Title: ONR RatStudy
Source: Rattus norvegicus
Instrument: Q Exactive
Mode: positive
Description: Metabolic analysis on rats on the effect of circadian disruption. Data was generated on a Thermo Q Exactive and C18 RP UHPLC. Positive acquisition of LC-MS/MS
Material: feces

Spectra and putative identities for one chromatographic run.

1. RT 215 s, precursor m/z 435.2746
strong (>30%): 417.263 [C25H37O5+ loss of H2O] 399.252 [C25H35O4+ loss of 2 H2O] 381.242 [C25H33O3+ loss of 3 H2O] 363.232 [C25H31O2+ loss of H8O4] 353.248 [C24H33O2+ loss of CH6O4] 159.117 [C12H15+] 157.101 [C12H13+] 145.101 [C11H13+] 133.101 121.101 119.085 [C9H11+] 109.101 [C8H13+] 107.086 [C8H11+] 95.086 [C7H11+] 93.070 [C7H9+] 85.065 81.070 [C6H9+]
medium (5-30%): 400.256 382.245 213.164 211.149 [C16H19+] 197.133 [C15H17+] 185.132 [C14H17+] 171.117 [C13H15+] 147.117 [C11H15+] 140.068 105.070 [C8H9+] 101.060
Annotation?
Level 3: related to the [M+H]+ ion of a known compound, CC(CCC(=O)O)C1CCC2C3C(=O)C(O)C4CC(O)CCC4(C)C3CCC12C, with +CO (+27.9949 Da). That gives C25H38O6 ([M+H]+). The scaffold is a hypothesis.

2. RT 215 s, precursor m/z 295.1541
strong (>30%): 277.143 [C16H21O4+ loss of H2O] 261.112 [C15H17O4+ loss of CH6O] 259.133 [C16H19O3+ loss of 2 H2O] 241.122 [C16H17O2+ loss of 3 H2O] 231.138 [C15H19O2+ loss of CH2O2 + H2O]
medium (5-30%): 295.151 [precursor] 278.147 262.151 260.136 253.145 242.126 232.142 217.122 [C14H17O2+ loss of C2H6O3] 215.107 [C14H15O2+ loss of C2H8O3] 213.128 [C15H17O+ loss of CH6O4] 203.143 [C14H19O+ loss of C2H4O4] 203.107 [C13H15O2+ loss of C3H8O3] 189.127 [C13H17O+] 189.091 [C12H13O2+] 185.132 [C14H17+] 165.091 [C10H13O2+] 151.075 [C9H11O2+] 139.075 [C8H11O2+] 107.085 [C8H11+] 95.085 [C7H11+] 93.070 [C7H9+] 83.049 [C5H7O+] 81.070 [C6H9+]
Which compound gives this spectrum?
Likely formula C16H22O5 ([M+H]+, ion C16H23O5+). (p = 0.77).
Chance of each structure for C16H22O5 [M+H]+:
- Tocopheronic acid, CC1=C(C)C(=O)C(CCC(C)(O)CCC(=O)O)=C(C)C1=O 0.48
- other 0.52

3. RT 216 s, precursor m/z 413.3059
strong (>30%): 413.307 [precursor] 395.296 [C27H39O2+ loss of H2O] 377.285 [C27H37O+ loss of 2 H2O] 269.189 [C19H25O+] 161.132 [C12H17+] 159.117 [C12H15+] 157.101 [C12H13+] 147.117 [C11H15+] 145.101 [C11H13+] 135.117 [C10H15+] 133.101 121.101 119.086 [C9H11+] 109.101 [C8H13+] 107.086 [C8H11+] 105.070 [C8H9+] 95.086 [C7H11+] 93.070 [C7H9+] 81.070 [C6H9+] 69.070
medium (5-30%): 287.200 253.195 211.148 [C16H19+] 197.132 [C15H17+] 173.132 [C13H17+] 171.117 [C13H15+] 123.117 97.101
Annotation?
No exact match. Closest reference: 9-acetyl-17-hydroxy-10,14-dimethyl-20-oxahexacyclo[11.9.0.0<2,10>.0<4,9>.0<14, 19>.0<19,21>]docosane, CC(=O)C12CCCCC1CC1C3CC4OC45CC(O)CCC5(C)C3CCC12C ([M+H-H2O]+ 369.2788), shifted by +44.0262 (+C2H4O). That gives C27H41O3+. The link is tentative.

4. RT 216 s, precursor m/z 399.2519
strong (>30%): 399.253 [precursor] 381.242 [C25H33O3+ loss of H2O] 273.148 [C17H21O3+] 159.117 [C12H15+] 109.101 [C8H13+] 107.086 [C8H11+] 95.086 [C7H11+] 81.070 [C6H9+]
medium (5-30%): 381.317 363.231 [C25H31O2+ loss of 2 H2O] 353.247 [C24H33O2+ loss of CH2O2] 227.143 [C16H19O+] 185.133 [C14H17+] 161.132 [C12H17+] 157.101 [C12H13+] 149.133 [C11H17+] 147.117 [C11H15+] 145.101 [C11H13+] 143.086 [C11H11+] 135.116 [C10H15+] 133.101 121.101 119.085 [C9H11+] 105.070 [C8H9+] 101.060 [C5H9O2+] 93.070 [C7H9+] 85.065 [C5H9O+] 69.070 [C5H9+]
Identity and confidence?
Ion formula C25H35O4+; adduct and structure open. (p = 0.99)

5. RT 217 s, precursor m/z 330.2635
strong (>30%): 330.263 [precursor] 312.252 [C18H34NO3+ loss of H2O]
medium (5-30%): 313.255 313.180 285.184 267.174 104.071 [C4H10NO2+] 95.086 [C7H11+] 58.066 [C3H8N+]
weak (<5%): 239.180 173.096 [C12H13O+] 171.116 [C13H15+] 159.117 [C12H15+] 147.117 [C11H15+] 145.101 [C11H13+] 135.117 [C10H15+] 133.101 126.091 [C7H12NO+] 121.101 119.086 [C9H11+] 109.101 [C8H13+] 107.085 [C8H11+] 93.070 [C7H9+] 83.086 [C6H11+] 81.070 [C6H9+] 69.070 [C5H9+] 57.070 [C4H9+] 55.055 [C4H7+]
Which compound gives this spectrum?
Ion formula C18H36NO4+; adduct and structure open. (p = 0.97)

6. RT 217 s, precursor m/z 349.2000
strong (>30%): 349.199 [precursor] 331.189 [C20H27O4+ loss of H2O] 303.195 [C19H27O3+ loss of CH2O2] 285.185 [C19H25O2+ loss of CH2O2 + H2O] 268.227 257.190 [C18H25O+ loss of C2H4O4] 95.086 [C7H11+]
medium (5-30%): 332.193 313.179 [C20H25O3+ loss of 2 H2O] 286.188 267.174 [C19H23O+ loss of CH6O4] 258.193 239.179 [C18H23+] 173.132 [C13H17+] 171.117 [C13H15+] 159.117 [C12H15+] 147.117 [C11H15+] 145.101 [C11H13+] 133.101 121.101 119.085 [C9H11+] 109.101 [C8H13+] 107.085 [C8H11+] 105.070 [C8H9+] 93.070 [C7H9+] 83.086 [C6H11+] 81.070 [C6H9+] 60.045
Annotation?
Ion formula C20H29O5+; adduct and structure open. (p = 1.00)

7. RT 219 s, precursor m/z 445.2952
strong (>30%): 427.283 [C27H39O4+ loss of H2O] 275.164 [C17H23O3+] 257.153 [C17H21O2+] 149.060 [C9H9O2+]
medium (5-30%): 428.288 409.270 391.270 373.264 355.255 297.221 [C21H29O+] 276.167 239.143 [C17H19O+] 211.148 [C16H19+] 165.091 [C10H13O2+] 159.117 [C12H15+] 157.101 [C12H13+] 153.128 [C10H17O+] 147.117 [C11H15+] 145.101 [C11H13+] 133.101 121.101 119.086 [C9H11+] 109.101 [C8H13+] 107.086 [C8H11+] 105.070 [C8H9+] 95.086 [C7H11+] 93.070 [C7H9+] 81.070 [C6H9+]
Which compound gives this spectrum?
Ion formula C27H41O5+; adduct and structure open. (p = 0.99)

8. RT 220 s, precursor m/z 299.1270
strong (>30%): 133.065 [C9H9O+] 107.049 [C7H7O+]
medium (5-30%): 281.117 [C18H17O3+ loss of H2O] 263.106 [C18H15O2+ loss of 2 H2O] 245.096 [C18H13O+ loss of 3 H2O] 149.060 [C9H9O2+] 145.065 [C10H9O+] 134.068 108.052
weak (<5%): 299.127 [precursor] 282.120 264.110 235.112 [C17H15O+ loss of CH2O2 + H2O] 159.080 [C11H11O+] 131.085 121.065 [C8H9O+] 105.070 [C8H9+]
Best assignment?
Enterolactone, C18H18O4, [M+H]+, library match (level 2). SMILES O=C1OCC(Cc2cccc(O)c2)C1Cc1cccc(O)c1. Class: Lignans, neolignans and related compounds > Furanoid lignans.

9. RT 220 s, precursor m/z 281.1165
strong (>30%): 281.117 [precursor] 133.065 [C9H9O+]
medium (5-30%): 263.106 [C18H15O2+ loss of H2O] 262.151 245.096 [C18H13O+ loss of 2 H2O] 235.169 231.103 [C14H15O3+ loss of C4H2] 222.098 213.093 204.087 149.060 [C9H9O2+] 136.084 135.081 [C9H11O+] 134.068 107.085 [C8H11+] 107.049 [C7H7O+] 105.070 [C8H9+] 95.085 [C7H11+] 81.070 [C6H9+]
weak (<5%): 244.142 223.117 133.101 121.101 119.085 109.101 93.070 69.070 55.055
Best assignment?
Formula only (level 4): ion C18H17O3+; adduct uncertain.

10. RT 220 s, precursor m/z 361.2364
strong (>30%): 361.237 [precursor] 297.221 [C21H29O+ loss of CH2O2 + H2O] 269.190 [C19H25O+ loss of C3H8O3]
medium (5-30%): 343.227 [C22H31O3+ loss of H2O] 325.216 [C22H29O2+ loss of 2 H2O] 315.231 [C21H31O2+ loss of CH2O2] 298.224 279.210 [C21H27+ loss of CH6O4] 270.193 251.179 [C19H23+] 189.127 [C13H17O+] 175.112 [C12H15O+] 171.117 [C13H15+] 161.132 [C12H17+] 159.117 [C12H15+] 157.101 [C12H13+] 147.117 [C11H15+] 145.101 [C11H13+] 135.117 [C10H15+] 133.101 121.101 119.086 [C9H11+] 109.101 [C8H13+] 107.086 [C8H11+] 105.070 [C8H9+] 95.086 [C7H11+] 93.070 [C7H9+] 81.070 [C6H9+]
What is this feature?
Ion formula C22H33O4+; adduct and structure open. Likely class: Steroids and steroid derivatives. (p = 1.00)

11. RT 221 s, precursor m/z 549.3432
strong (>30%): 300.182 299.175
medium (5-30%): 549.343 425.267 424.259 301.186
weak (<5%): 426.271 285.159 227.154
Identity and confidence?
No annotation.

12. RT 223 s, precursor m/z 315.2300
strong (>30%): 315.231 [precursor]
medium (5-30%): 297.220 [C21H29O+ loss of H2O] 279.210 [C21H27+ loss of 2 H2O] 269.189 [C19H25O+ loss of C2H6O] 201.164 [C15H21+] 197.132 [C15H17+] 187.112 [C13H15O+] 185.132 [C14H17+] 173.133 [C13H17+] 171.117 [C13H15+] 161.133 [C12H17+] 159.117 [C12H15+] 157.101 [C12H13+] 149.132 [C11H17+] 147.117 [C11H15+] 145.101 [C11H13+] 143.085 [C11H11+] 135.117 [C10H15+] 133.101 131.085 [C10H11+] 121.101 119.085 [C9H11+] 109.101 [C8H13+] 107.085 [C8H11+] 105.070 [C8H9+] 95.086 [C7H11+] 93.070 [C7H9+] 81.070 [C6H9+]
What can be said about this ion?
Ion formula C21H31O2+; adduct and structure open. (p = 1.00)

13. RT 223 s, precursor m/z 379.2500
strong (>30%): 361.237 [C22H33O4+ loss of H2O] 343.227 [C22H31O3+ loss of 2 H2O] 325.216 [C22H29O2+ loss of 3 H2O] 315.231 [C21H31O2+ loss of CH2O2 + H2O] 297.221 [C21H29O+ loss of CH6O4] 269.190 [C19H25O+] 251.179 [C19H23+]
medium (5-30%): 379.246 [precursor] 362.240 344.230 326.219 307.205 [C22H27O+ loss of H8O4] 298.224 279.210 [C21H27+] 241.195 [C18H25+] 161.133 [C12H17+] 159.117 [C12H15+] 157.101 [C12H13+] 147.117 [C11H15+] 145.101 [C11H13+] 135.117 [C10H15+] 133.101 121.101 109.101 [C8H13+] 107.085 [C8H11+] 105.070 [C8H9+] 95.086 [C7H11+] 81.070 [C6H9+]
Annotation?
Likely formula C22H34O5 ([M+H]+, ion C22H35O5+). (p = 0.97)

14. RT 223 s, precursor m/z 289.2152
strong (>30%): 289.215 [precursor] 175.148 [C13H19+] 161.060 [C10H9O2+]
medium (5-30%): 271.205 [C19H27O+ loss of H2O] 253.194 [C19H25+ loss of 2 H2O] 229.195 [C17H25+ loss of C2H4O2] 226.180 207.138 [C13H19O2+ loss of C6H10] 201.127 [C14H17O+ loss of C5H12O] 193.122 [C12H17O2+ loss of C7H12] 189.164 [C14H21+] 189.127 [C13H17O+] 164.071 161.132 [C12H17+] 149.132 [C11H17+] 147.117 [C11H15+] 135.117 [C10H15+] 133.101 121.101 119.085 [C9H11+] 109.101 [C8H13+] 107.086 [C8H11+] 105.070 [C8H9+] 97.065 [C6H9O+] 95.085 [C7H11+] 93.070 [C7H9+] 81.070 [C6H9+] 69.070 [C5H9+]
What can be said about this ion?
Ion formula C19H29O2+; adduct and structure open. (p = 1.00)

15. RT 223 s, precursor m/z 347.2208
strong (>30%): 347.222 [precursor] 329.210 [C21H29O3+ loss of H2O] 311.200 [C21H27O2+ loss of 2 H2O] 283.205 [C20H27O+ loss of CH2O2 + H2O] 145.101 [C11H13+] 95.086 [C7H11+] 85.065 [C5H9O+]
medium (5-30%): 287.200 [C19H27O2+ loss of C2H4O2] 269.189 [C19H25O+ loss of C2H6O3] 265.195 [C20H25+ loss of CH6O4] 225.163 [C17H21+] 209.133 185.132 [C14H17+] 171.117 [C13H15+] 159.117 [C12H15+] 147.117 [C11H15+] 143.085 [C11H11+] 135.117 [C10H15+] 133.101 131.085 [C10H11+] 121.101 119.085 [C9H11+] 109.101 [C8H13+] 107.085 [C8H11+] 105.070 [C8H9+] 93.070 [C7H9+] 81.070 [C6H9+] 69.034 [C4H5O+]
Annotation?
Likely formula C21H30O4 ([M+H]+, ion C21H31O4+). (p = 0.82)

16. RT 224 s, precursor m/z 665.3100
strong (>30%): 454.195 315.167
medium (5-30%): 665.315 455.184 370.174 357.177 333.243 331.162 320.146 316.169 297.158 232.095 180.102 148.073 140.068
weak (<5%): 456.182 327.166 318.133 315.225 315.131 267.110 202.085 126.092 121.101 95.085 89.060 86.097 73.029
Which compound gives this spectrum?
No annotation.

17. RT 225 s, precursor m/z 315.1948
strong (>30%): 269.190 [C19H25O+ loss of CH2O2] 251.179 [C19H23+ loss of CH2O2 + H2O]
medium (5-30%): 315.195 [precursor] 297.184 [C20H25O2+ loss of H2O] 270.193 252.183 213.127 [C15H17O+] 209.133 [C16H17+] 195.117 [C15H15+] 189.127 [C13H17O+] 175.112 [C12H15O+] 145.101 [C11H13+] 95.086 [C7H11+] 81.070 [C6H9+]
weak (<5%): 297.220 279.174 [C20H23O+ loss of 2 H2O] 223.148 [C17H19+ loss of C3H8O3] 196.120 183.117 [C14H15+] 181.101 169.101 157.101 [C12H13+] 149.096 [C10H13O+] 133.101 121.101 109.101 107.085 69.070
Annotation?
Ion formula C20H27O3+; adduct and structure open. Likely class: Prenol lipids. (p = 1.00)

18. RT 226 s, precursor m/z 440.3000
strong (>30%): 387.254 [C24H35O4+ loss of 2 H2O + NH3] 369.242 [C24H33O3+ loss of H9NO3] 351.231 [C24H31O2+ loss of H11NO4] 225.164 [C17H21+] 171.117 [C13H15+] 159.117 [C12H15+] 157.101 [C12H13+] 147.117 [C11H15+] 145.101 [C11H13+] 135.117 [C10H15+] 133.101 130.065 121.101 119.085 [C9H11+] 109.101 [C8H13+] 107.086 [C8H11+] 105.070 [C8H9+] 95.085 [C7H11+] 93.070 [C7H9+] 81.070 [C6H9+] 69.070 [C5H9+]
medium (5-30%): 405.266 370.246 180.102 [C10H14NO2+] 173.132 [C13H17+] 161.132 [C12H17+] 131.069 85.065 [C5H9O+]
What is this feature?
Best ion formula, uncertain: C24H42NO6+. (p = 0.70)

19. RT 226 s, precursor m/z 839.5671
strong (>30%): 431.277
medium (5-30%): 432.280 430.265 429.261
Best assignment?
Ion formula C48H80NaO10+; adduct and structure open. Likely class: Steroids and steroid derivatives. (p = 1.00)

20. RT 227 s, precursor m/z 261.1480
strong (>30%): 261.148 [precursor] 243.138 [C16H19O2+ loss of H2O] 215.143 [C15H19O+ loss of CH2O2] 199.112 [C14H15O+ loss of C2H6O2] 99.044 [C5H7O2+]
medium (5-30%): 244.141 225.128 [C16H17O+ loss of 2 H2O] 216.146 201.127 [C14H17O+ loss of C2H4O2] 197.132 [C15H17+ loss of CH2O2 + H2O] 187.148 [C14H19+ loss of C2H2O3] 187.112 [C13H15O+ loss of C3H6O2] 183.117 [C14H15+ loss of C2H6O3] 173.133 [C13H17+ loss of C3H4O3] 173.096 [C12H13O+ loss of C4H8O2] 163.075 [C10H11O2+ loss of C6H10O] 161.096 [C11H13O+] 159.080 [C11H11O+] 155.085 [C12H11+] 147.080 [C10H11O+] 135.080 [C9H11O+] 133.101 131.085 [C10H11+] 129.054 [C6H9O3+] 119.085 [C9H11+] 101.060 [C5H9O2+] 81.070 [C6H9+] 55.055 [C4H7+]
Which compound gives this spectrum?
Ion formula C16H21O3+; adduct and structure open. (p = 1.00)

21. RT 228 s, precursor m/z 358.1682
strong (>30%): 261.148 [C16H21O3+ loss of CH7NO2S] 243.138 [C16H19O2+]
medium (5-30%): 342.145 341.142 [C17H25O5S+ loss of NH3] 323.131 [C17H23O4S+ loss of H2O + NH3] 262.151 244.141 227.074 [C11H15O3S+] 215.143 [C15H19O+] 99.044 [C5H7O2+]
weak (<5%): 228.077 199.112 [C14H15O+] 148.088 133.101
What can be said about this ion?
Likely formula C17H24O5S ([M+NH4]+, ion C17H28NO5S+). (p = 0.97)

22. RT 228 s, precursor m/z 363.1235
strong (>30%): 363.124 [precursor]
medium (5-30%): 283.168 [C17H24NaO2+ loss of SO3] 283.130 [C16H20NaO3+ loss of CH4O2S] 261.148 [C16H21O3+] 243.138
weak (<5%): 329.175 284.133 262.151 244.141 237.164 227.106 225.127 215.143 [C15H19O+] 201.127 165.091 [C10H13O2+] 149.023 133.101 102.982 [CH4NaO2S+] 99.044 [C5H7O2+] 57.070 [C4H9+]
Annotation?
Likely formula C17H24O5S ([M+Na]+, ion C17H24NaO5S+). Another ion of the same compound would help confirm this. (p = 0.90)
